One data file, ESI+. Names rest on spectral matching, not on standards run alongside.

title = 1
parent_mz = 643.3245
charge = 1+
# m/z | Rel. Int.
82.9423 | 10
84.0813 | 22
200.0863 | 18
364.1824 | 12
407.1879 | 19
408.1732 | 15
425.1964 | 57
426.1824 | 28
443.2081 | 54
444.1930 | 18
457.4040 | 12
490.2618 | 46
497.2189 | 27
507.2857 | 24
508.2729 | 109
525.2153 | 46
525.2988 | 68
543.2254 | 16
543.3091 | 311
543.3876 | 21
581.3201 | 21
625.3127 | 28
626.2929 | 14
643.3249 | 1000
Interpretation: Unknown. RT = 3.7 min

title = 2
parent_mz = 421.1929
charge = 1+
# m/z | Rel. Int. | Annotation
91.0870 | 78 | 
100.0762 | 187 | C5H10NO+
115.0869 | 103 | C5H11N2O+
116.0709 | 880 | C5H10NO2+
133.0974 | 1000 | C5H13N2O2+
168.0654 | 357 | C8H10NO3+
178.0501 | 117 | C9H8NO3+
183.0765 | 214 | C8H11N2O3+
193.0609 | 879 | C9H9N2O3+
201.0869 | 487 | C8H13N2O4+
211.0714 | 344 | C9H11N2O4+
213.0871 | 72 | C9H13N2O4+
228.0967 | 92 | 
229.0820 | 128 | C9H13N2O5+
235.0727 | 103 | 
243.0976 | 484 | C10H15N2O5+
246.1083 | 68 | C9H16N3O5+
247.0922 | 99 | C9H15N2O6+
253.0819 | 93 | 
261.1082 | 72 | C10H17N2O6+
325.1513 | 202 | C14H21N4O5+
328.1508 | 86 | C14H22N3O6+
343.1617 | 413 | C14H23N4O6+
361.1717 | 516 | C14H25N4O7+
375.1856 | 151 | 
385.1739 | 138 | 
403.1825 | 875 | C16H27N4O8+
421.1924 | 119 | C16H29N4O9+ precursor
Interpretation: Schizokinen, C16H28N4O9, [M+H]+, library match (level 2). SMILES O=C(C)N(O)CCCNC(=O)CC(O)(CC(=O)NCCCN(O)C(C)=O)C(=O)O. Class: Lipids and lipid-like molecules / Fatty Acyls. RT = 4.6 min

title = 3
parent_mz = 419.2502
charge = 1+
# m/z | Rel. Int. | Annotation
84.0815 | 448 | C5H10N+
85.0890 | 26 | 
86.0967 | 19 | 
100.0397 | 171 | C4H6NO2+
101.0241 | 28 | 
102.0919 | 318 | C5H12NO+
112.0399 | 28 | 
114.0917 | 32 | 
119.1184 | 83 | C5H15N2O+
131.1182 | 30 | 
137.1076 | 59 | C8H13N2+
138.0913 | 59 | C8H12NO+
154.0866 | 174 | C8H12NO2+
165.1024 | 191 | C9H13N2O+
168.1020 | 27 | 
183.1133 | 54 | C9H15N2O2+
184.0968 | 154 | C9H14NO3+
201.1235 | 1000 | C9H17N2O3+
202.1095 | 36 | 
219.1362 | 19 | 
241.1181 | 25 | 
283.1289 | 226 | 
301.1395 | 493 | C13H21N2O6+
319.2342 | 838 | C14H31N4O4+
359.1947 | 18 | 
380.2570 | 18 | 
401.2016 | 24 | 
419.2506 | 544 | C18H35N4O7+ precursor
Interpretation: Ion C18H35N4O7+, likely [M+H]+ of C18H34N4O7; structure open. Class: Fatty Acyls. Confidence 0.98. RT = 4.7 min.
Possible structures for C18H34N4O7 [M+H]+ (probability): bisucaberin B, NCCCCCN(O)C(=O)CCC(=O)NCCCCCN(O)C(=O)CCC(=O)O (0.49); none of these (0.51)

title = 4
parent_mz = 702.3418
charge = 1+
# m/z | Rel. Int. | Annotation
86.0608 | 1000 | C4H8NO+
113.0713 | 255 | C5H9N2O+
114.0555 | 185 | C5H8NO2+
115.0508 | 93 | C4H7N2O2+
127.0868 | 302 | C6H11N2O+
128.0712 | 484 | C6H10NO2+
131.0818 | 816 | C5H11N2O2+
145.0975 | 226 | C6H13N2O2+
157.0613 | 84 | C6H9N2O3+
171.0767 | 94 | C7H11N2O3+
173.0928 | 374 | C7H13N2O3+
186.0886 | 99 | 
188.1036 | 194 | C7H14N3O3+
190.1200 | 95 | 
216.1346 | 90 | C9H18N3O3+
226.1201 | 102 | C12H18O4+•
228.1005 | 79 | 
230.1136 | 100 | C9H16N3O4+
245.1254 | 73 | 
285.1562 | 146 | C12H21N4O4+
287.1348 | 271 | 
301.1497 | 80 | C11H25O9+
303.1666 | 90 | C12H23N4O5+
345.1767 | 258 | 
358.1731 | 209 | 
416.2148 | 126 | 
530.2639 | 239 | 
702.3423 | 940 | C28H48N9O12+ precursor
Interpretation: Ion C28H48N9O12+, likely [M+H]+ of C28H47N9O12; structure open. Class: Carboxylic acids and derivatives. Confidence 0.96. RT = 5.4 min.
Possible structures for C28H47N9O12 [M+H]+ (probability): CC(=O)N(O)CCCC1NC(=O)CNC(=O)CNC(=O)C(C)NC(=O)C(CCCN(O)C(C)=O)NC(=O)C(CCCN(O)C(C)=O)NC1=O (in silico) (0.15); CC(=O)N(O)CCCC1N=C(O)CN=C(O)C(C)N=C(O)CN=C(O)C(CCCN(O)C(C)=O)N=C(O)C(CCCN(O)C(C)=O)N=C1O (0.05); none of these (0.80)

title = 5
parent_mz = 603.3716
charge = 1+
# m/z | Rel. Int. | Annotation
84.0814 | 369 | C5H10N+
86.0971 | 264 | C5H12N+
100.0400 | 316 | C4H6NO2+
102.0919 | 200 | C5H12NO+
103.1235 | 47 | C5H15N2+
119.1185 | 43 | C5H15N2O+
138.0922 | 46 | C8H12NO+
154.0871 | 114 | C8H12NO2+
165.1021 | 153 | C9H13N2O+
168.1022 | 485 | C9H14NO2+
183.1131 | 77 | C9H15N2O2+
184.0972 | 78 | C9H14NO3+
185.1287 | 366 | C9H17N2O2+
186.1131 | 105 | C9H16NO3+
201.1238 | 530 | C9H17N2O3+
201.2164 | 31 | 
219.1339 | 65 | C9H19N2O4+
239.1782 | 31 | 
267.1343 | 289 | C13H19N2O4+
283.1290 | 138 | C13H19N2O5+
285.1455 | 242 | 
301.1403 | 118 | 
303.2392 | 588 | C14H31N4O3+
319.2347 | 52 | C14H31N4O4+
385.2454 | 200 | C18H33N4O5+
503.3559 | 541 | C23H47N6O6+
561.4910 | 32 | 
603.3724 | 1000 | C27H51N6O9+ precursor
Interpretation: Ion C27H51N6O9+, likely [M+H]+ of C27H50N6O9; structure open. Confidence 0.97. RT = 5.5 min.
Possible structures for C27H50N6O9 [M+H]+ (probability): NCCCCCNC(=O)CCC(=O)N(O)CCCCCNC(=O)CCC(=O)N(O)CCCCCNC(=O)CCC(=O)O (in silico) (0.11); O=C1CCC(=O)N(O)CCCCCNC(=O)CCC(=O)N(O)CCCCCNC(=O)CCC(O)N(O)CCCCCN1 (0.09); none of these (0.80)

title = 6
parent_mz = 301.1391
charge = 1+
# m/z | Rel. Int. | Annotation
82.0660 | 41 | C5H8N+
84.0814 | 787 | C5H10N+
86.0973 | 42 | C5H12N+
100.0400 | 460 | C4H6NO2+
101.0238 | 202 | C4H5O3+
102.0919 | 866 | C5H12NO+
112.0400 | 78 | C5H6NO2+
116.0347 | 105 | C4H6NO3+
119.1187 | 46 | C5H15N2O+
122.0967 | 43 | C8H12N+
128.0344 | 73 | C5H6NO3+
137.1074 | 80 | C8H13N2+
138.0916 | 99 | C8H12NO+
142.0686 | 69 | 
154.0866 | 208 | C8H12NO2+
165.1025 | 290 | C9H13N2O+
168.1020 | 137 | C9H14NO2+
183.1136 | 118 | C9H15N2O2+
184.0969 | 639 | C9H14NO3+
201.1235 | 1000 | C9H17N2O3+
202.1073 | 125 | C9H16NO4+
226.8957 | 69 | 
236.8801 | 66 | 
254.8905 | 169 | 
277.8538 | 99 | 
278.8527 | 42 | 
283.1289 | 464 | C13H19N2O5+
301.1400 | 325 | C13H21N2O6+ precursor
Interpretation: Composition C13H21N2O6+; not identified further. Confidence 0.99. RT = 5.7 min

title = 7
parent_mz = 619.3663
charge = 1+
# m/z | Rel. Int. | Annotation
84.0815 | 448 | C5H10N+
86.0968 | 15 | 
100.0398 | 217 | C4H6NO2+
101.0237 | 24 | 
102.0919 | 248 | C5H12NO+
112.0396 | 36 | 
119.1183 | 47 | C5H15N2O+
120.0808 | 19 | 
122.0966 | 34 | 
137.1075 | 48 | C8H13N2+
138.0917 | 70 | C8H12NO+
140.0709 | 18 | 
154.0865 | 146 | C8H12NO2+
165.1025 | 175 | C9H13N2O+
166.0865 | 35 | 
168.1020 | 39 | 
183.1130 | 89 | C9H15N2O2+
184.0972 | 142 | C9H14NO3+
201.1236 | 1000 | C9H17N2O3+
202.1075 | 27 | 
219.1334 | 16 | 
283.1290 | 279 | C13H19N2O5+
301.1397 | 403 | C13H21N2O6+
319.2345 | 365 | C14H31N4O4+
401.2402 | 99 | C18H33N4O6+
501.2572 | 43 | C22H37N4O9+
519.3509 | 496 | C23H47N6O7+
619.3669 | 682 | C27H51N6O10+ precursor
Interpretation: Composition C27H51N6O10+; not identified further. Class: Fatty Acyls. Confidence 1.00. RT = 5.7 min

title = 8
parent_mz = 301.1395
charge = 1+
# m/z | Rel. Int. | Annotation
80.0500 | 19 | 
84.0449 | 42 | C4H6NO+
84.0814 | 306 | C5H10N+
100.0398 | 570 | C4H6NO2+
101.0239 | 225 | C4H5O3+
102.0918 | 30 | 
112.0397 | 100 | C5H6NO2+
112.0766 | 11 | 
120.0812 | 28 | 
122.0967 | 64 | C8H12N+
130.0497 | 18 | 
137.1075 | 96 | C8H13N2+
138.0915 | 117 | C8H12NO+
140.0702 | 59 | C7H10NO2+
148.0755 | 20 | 
154.0864 | 284 | C8H12NO2+
165.1024 | 404 | C9H13N2O+
166.0861 | 18 | 
168.1022 | 54 | C9H14NO2+
183.1131 | 143 | C9H15N2O2+
201.1236 | 1000 | C9H17N2O3+
226.8954 | 34 | 
236.8795 | 24 | 
254.8907 | 84 | 
259.8421 | 14 | 
277.8536 | 40 | 
283.1290 | 626 | C13H19N2O5+
301.1393 | 69 | C13H21N2O6+ precursor
Interpretation: Composition C13H21N2O6+; not identified further. Confidence 1.00. RT = 6.3 min

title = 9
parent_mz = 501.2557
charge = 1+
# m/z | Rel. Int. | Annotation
84.0450 | 19 | 
84.0814 | 334 | C5H10N+
86.0971 | 12 | 
100.0398 | 179 | C4H6NO2+
101.0239 | 44 | C4H5O3+
102.0918 | 261 | C5H12NO+
112.0399 | 45 | C5H6NO2+
116.0345 | 26 | 
122.0970 | 32 | 
128.0343 | 22 | 
137.1075 | 54 | C8H13N2+
138.0913 | 50 | C8H12NO+
139.0756 | 17 | 
140.0709 | 16 | 
154.0866 | 124 | C8H12NO2+
165.1024 | 187 | C9H13N2O+
166.0864 | 11 | 
168.1021 | 41 | C9H14NO2+
183.1132 | 55 | C9H15N2O2+
184.0969 | 198 | C9H14NO3+
201.1235 | 723 | C9H17N2O3+
202.1078 | 43 | C9H16NO4+
283.0970 | 11 | 
283.1291 | 417 | C13H19N2O5+
301.1395 | 1000 | C13H21N2O6+
Interpretation: Ion C22H37N4O9+, likely [M+H]+ of C22H36N4O9; structure open. Confidence 0.91. RT = 7.2 min.
Possible structures for C22H36N4O9 [M+H]+ (probability): O=C1CCC(=O)OC(=O)CCC(=O)N(O)CCCCCNC(=O)CCC(=O)N(O)CCCCCN1 (in silico) (0.16); none of these (0.84)

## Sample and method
Acquired on: Q Exactive
Dose: 100
Run type: standard
Treatment: mixed metals added (Zn, Fe, Cu, Co, Ni, Mn)
Material: siderophore standard mixture
Setting: pH 2
Dataset: Siderophore Standard Mixture with mixed metal additions (Cu,Zn,Fe,Ni,Co,Mn)
Tags: metal addition, siderophore, ionophore, copper, iron, zinc
Accession: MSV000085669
